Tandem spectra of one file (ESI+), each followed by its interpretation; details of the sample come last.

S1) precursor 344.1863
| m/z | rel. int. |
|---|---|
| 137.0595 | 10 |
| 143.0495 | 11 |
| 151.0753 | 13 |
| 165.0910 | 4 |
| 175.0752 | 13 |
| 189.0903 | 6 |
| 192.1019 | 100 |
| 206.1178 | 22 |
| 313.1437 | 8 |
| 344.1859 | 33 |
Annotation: Main product ions: 206.1178 C12H16NO2+, 192.1019 C11H14NO2+, 175.0752 C11H11O2+. The ion is C20H26NO4+. Class: Isoquinolines and derivatives. Retention time: 51 s.

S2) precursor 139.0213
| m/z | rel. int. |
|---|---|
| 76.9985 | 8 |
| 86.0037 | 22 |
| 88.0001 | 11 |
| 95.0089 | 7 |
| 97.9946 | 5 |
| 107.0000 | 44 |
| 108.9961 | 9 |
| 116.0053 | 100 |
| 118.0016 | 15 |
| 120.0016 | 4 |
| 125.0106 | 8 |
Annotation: Not annotated. Retention time: 43 s.

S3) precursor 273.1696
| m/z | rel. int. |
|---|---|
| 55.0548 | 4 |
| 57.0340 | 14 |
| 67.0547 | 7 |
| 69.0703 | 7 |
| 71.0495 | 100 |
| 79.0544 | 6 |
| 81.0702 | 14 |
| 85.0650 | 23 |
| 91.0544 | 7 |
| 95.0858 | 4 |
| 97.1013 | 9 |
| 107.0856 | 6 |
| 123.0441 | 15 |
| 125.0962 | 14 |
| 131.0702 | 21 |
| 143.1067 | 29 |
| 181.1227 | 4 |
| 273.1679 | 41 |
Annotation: Main product ions: 143.1067 C8H15O2+, 71.0495 C4H7O+. Ion C14H25O5+, likely [M+H]+ of C14H24O5; structure open. Retention time: 73 s.
Ranked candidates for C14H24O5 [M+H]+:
CC(=O)C=CCCC(C)OC1OC(C)C(O)CC1O, p=50%
CC12CC(O)C(C3OCCCC3O)OC1CCCO2, p=4%
other, p=46%

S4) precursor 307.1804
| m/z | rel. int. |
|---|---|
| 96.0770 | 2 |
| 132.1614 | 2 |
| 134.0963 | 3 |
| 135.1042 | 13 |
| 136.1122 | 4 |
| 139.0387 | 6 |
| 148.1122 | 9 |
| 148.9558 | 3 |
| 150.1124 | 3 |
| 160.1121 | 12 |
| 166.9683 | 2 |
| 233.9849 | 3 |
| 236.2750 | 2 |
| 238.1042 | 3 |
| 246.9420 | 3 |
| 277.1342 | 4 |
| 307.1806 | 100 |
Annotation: Main product ions: 160.1121 C11H14N+, 148.1122 C10H14N+. The ion is C20H23N2O+. Retention time: 35 s.

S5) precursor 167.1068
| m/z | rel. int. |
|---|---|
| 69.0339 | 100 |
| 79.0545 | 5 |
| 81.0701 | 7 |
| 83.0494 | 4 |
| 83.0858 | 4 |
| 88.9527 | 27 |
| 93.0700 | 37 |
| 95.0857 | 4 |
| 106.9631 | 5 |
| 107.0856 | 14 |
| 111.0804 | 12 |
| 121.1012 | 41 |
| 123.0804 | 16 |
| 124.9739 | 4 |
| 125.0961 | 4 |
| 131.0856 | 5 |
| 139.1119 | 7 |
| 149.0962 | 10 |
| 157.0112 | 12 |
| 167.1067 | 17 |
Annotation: Peaks explained: 123.0804 C8H11O+, 121.1012 C9H13+, 93.0700 C7H9+, 69.0339 C4H5O+. The ion is C10H15O2+. Retention time: 58 s.

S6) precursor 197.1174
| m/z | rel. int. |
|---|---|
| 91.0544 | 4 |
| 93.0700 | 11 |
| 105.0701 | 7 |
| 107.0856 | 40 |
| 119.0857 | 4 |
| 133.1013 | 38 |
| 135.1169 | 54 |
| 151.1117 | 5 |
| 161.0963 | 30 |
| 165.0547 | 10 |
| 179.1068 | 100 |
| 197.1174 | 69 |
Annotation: The precursor loses H2O (water) to 179.1068. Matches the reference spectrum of Loliolide. Formula C11H16O3, ion [M+H]+, structure O1C(=O)C=C2C(C)(C)CC(O)CC12C. Belongs to Benzofurans. Retention time: 71 s.

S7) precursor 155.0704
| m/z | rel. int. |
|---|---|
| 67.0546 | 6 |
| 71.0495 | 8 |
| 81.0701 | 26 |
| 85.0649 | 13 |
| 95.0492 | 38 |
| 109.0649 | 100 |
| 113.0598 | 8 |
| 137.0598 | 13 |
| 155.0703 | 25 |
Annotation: Ion C8H11O3+, likely [M+H]+ of C8H10O3; structure open. Retention time: 54 s.

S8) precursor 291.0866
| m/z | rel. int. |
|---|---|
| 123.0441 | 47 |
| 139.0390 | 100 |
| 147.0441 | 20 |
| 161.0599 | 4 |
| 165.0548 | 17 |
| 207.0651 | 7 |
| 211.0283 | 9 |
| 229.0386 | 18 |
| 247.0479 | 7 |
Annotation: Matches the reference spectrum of epicatechin. Formula C15H14O6, ion [M+H]+, structure Oc1cc(O)c2c(c1)OC(c1ccc(O)c(O)c1)C(O)C2. Ambiguous: 3`,4,4`,5,7-Pentahydroxyflavan (Oc1cc(O)c2c(c1)OC(c1ccc(O)c(O)c1)CC2O) fits too. Class: Phenylpropanoids and polyketides > Flavonoids. Retention time: 56 s.

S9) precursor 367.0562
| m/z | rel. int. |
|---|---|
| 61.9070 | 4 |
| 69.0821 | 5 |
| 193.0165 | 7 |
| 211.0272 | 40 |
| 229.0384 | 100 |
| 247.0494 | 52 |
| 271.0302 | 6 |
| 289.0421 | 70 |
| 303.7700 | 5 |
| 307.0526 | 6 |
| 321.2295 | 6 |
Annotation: Unknown. Retention time: 54 s.

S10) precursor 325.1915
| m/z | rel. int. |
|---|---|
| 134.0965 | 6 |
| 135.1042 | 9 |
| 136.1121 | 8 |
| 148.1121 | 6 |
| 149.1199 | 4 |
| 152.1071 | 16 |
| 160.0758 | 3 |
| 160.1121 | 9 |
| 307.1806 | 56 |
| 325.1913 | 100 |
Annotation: Fragments: 307.1806 C20H23N2O+, 160.1121 C11H14N+, 152.1071 C9H14NO+, 136.1121 C9H14N+. The ion is C20H25N2O2+. Class: Macroline alkaloids. Retention time: 48 s.

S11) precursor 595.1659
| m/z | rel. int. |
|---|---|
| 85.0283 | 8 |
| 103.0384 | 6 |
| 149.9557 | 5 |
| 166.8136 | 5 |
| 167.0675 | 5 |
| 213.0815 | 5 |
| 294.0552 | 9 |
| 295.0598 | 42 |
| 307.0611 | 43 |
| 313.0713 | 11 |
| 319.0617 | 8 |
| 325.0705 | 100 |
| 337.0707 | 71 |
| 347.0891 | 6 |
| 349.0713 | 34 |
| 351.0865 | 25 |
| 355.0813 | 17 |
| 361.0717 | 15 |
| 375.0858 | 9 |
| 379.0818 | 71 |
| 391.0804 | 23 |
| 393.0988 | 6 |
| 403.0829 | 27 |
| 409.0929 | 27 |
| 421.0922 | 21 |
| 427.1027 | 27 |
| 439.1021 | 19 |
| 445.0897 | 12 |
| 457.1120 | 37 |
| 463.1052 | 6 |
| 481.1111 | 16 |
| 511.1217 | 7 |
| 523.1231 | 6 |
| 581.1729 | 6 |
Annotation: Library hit: Vicenin 2; C27H30O15; [M+H]+; O=c1cc(-c2ccc(O)cc2)oc2c(C3OC(CO)C(O)C(O)C3O)c(O)c(C3OC(CO)C(O)C(O)C3O)c(O)c12. (Phenylpropanoids and polyketides > Flavonoids). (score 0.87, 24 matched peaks). Retention time: 34 s.

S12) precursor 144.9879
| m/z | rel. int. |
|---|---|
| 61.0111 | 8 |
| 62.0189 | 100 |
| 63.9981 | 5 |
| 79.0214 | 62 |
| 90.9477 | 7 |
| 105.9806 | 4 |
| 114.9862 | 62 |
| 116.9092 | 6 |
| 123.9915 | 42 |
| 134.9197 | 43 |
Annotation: Unknown. Retention time: 34 s.

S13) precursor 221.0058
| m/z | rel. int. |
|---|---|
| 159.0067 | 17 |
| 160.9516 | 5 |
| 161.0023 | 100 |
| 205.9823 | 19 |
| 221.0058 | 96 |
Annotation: No confident match or formula. Retention time: 46 s.

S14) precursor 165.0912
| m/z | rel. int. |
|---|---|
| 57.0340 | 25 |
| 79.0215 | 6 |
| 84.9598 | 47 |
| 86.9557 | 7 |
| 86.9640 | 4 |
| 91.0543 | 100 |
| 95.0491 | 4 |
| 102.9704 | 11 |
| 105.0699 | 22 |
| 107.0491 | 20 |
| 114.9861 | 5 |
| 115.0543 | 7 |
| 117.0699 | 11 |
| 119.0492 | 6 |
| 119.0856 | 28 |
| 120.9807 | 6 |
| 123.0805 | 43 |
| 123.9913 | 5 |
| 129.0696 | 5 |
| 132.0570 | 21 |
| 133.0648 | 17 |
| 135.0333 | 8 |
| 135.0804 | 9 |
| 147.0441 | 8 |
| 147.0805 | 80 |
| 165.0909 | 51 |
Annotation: Ion C10H13O2+, likely [M+H]+ of C10H12O2; structure open. Retention time: 68 s.
Ranked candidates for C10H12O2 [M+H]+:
1-(2-methoxy-6-methylphenyl)ethanone, COc1cccc(C)c1C(C)=O, p=14%
1-(2-methoxy-3-methylphenyl)ethanone, COc1c(C)cccc1C(C)=O, p=8%
1-(2-methoxy-4-methylphenyl)ethanone, COc1cc(C)ccc1C(C)=O, p=3%
other, p=75%

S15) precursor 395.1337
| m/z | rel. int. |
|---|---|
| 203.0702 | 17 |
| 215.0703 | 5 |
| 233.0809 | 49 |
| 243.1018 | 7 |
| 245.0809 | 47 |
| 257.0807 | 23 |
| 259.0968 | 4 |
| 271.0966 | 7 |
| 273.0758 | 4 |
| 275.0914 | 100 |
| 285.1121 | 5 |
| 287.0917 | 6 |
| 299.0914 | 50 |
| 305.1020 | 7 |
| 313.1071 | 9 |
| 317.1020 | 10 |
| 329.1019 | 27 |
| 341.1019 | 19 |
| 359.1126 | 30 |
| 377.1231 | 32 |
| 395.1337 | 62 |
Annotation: Neutral formula C19H22O9 ([M+H]+); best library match aloesin, SMILES CC(=O)Cc1cc(=O)c2c(C)cc(O)c(C3OC(CO)C(O)C(O)C3O)c2o1. Isomers are not excluded. Class: Organooxygen compounds. Retention time: 33 s.

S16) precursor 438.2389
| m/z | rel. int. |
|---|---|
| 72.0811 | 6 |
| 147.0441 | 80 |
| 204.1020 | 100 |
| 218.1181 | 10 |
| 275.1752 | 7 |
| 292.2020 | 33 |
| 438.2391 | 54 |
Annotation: Fragments: 204.1020 C12H14NO2+, 147.0441 C9H7O2+. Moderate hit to Dicoumaroyl Spermidine, O=C(C=Cc1ccc(O)cc1)NCCCCNCCCNC(=O)C=Cc1ccc(O)cc1; C25H31N3O4 as [M+H]+. The formula is firmer than the structure. Belongs to Benzenoids > Benzene and substituted derivatives. Retention time: 60 s.

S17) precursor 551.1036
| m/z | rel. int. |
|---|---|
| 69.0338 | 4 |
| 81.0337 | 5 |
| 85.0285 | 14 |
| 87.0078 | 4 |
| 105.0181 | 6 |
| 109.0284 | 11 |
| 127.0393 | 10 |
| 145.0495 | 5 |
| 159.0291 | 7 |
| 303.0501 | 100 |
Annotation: Fragment formulas: 303.0501 C15H11O7+, 127.0393 C6H7O3+, 109.0284 C6H5O2+, 85.0285 C4H5O2+. C24H22O15, seen as [M+H]+. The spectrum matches Quercetin 3-O-malonylglucoside, O=C(O)CC(=O)OCC1OC(Oc2c(-c3ccc(O)c(O)c3)oc3cc(O)cc(O)c3c2=O)C(O)C(O)C1O (MSI level 2). Isomers are not excluded. Class: Phenylpropanoids and polyketides > Flavonoids. Retention time: 78 s.

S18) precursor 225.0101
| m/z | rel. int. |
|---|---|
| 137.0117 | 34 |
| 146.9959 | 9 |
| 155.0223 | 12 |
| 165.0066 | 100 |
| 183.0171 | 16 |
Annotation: Ion formula probably C7H10KN2O2S+. Retention time: 30 s.

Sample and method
Acquired on: Q Exactive
Preparation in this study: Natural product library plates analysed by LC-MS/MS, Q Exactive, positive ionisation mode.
Sample: material: natural product library plate; method: Q Exactive, positive mode
Study: NIH NPAC ACONN Natural Products - Q-Exactive - Positive
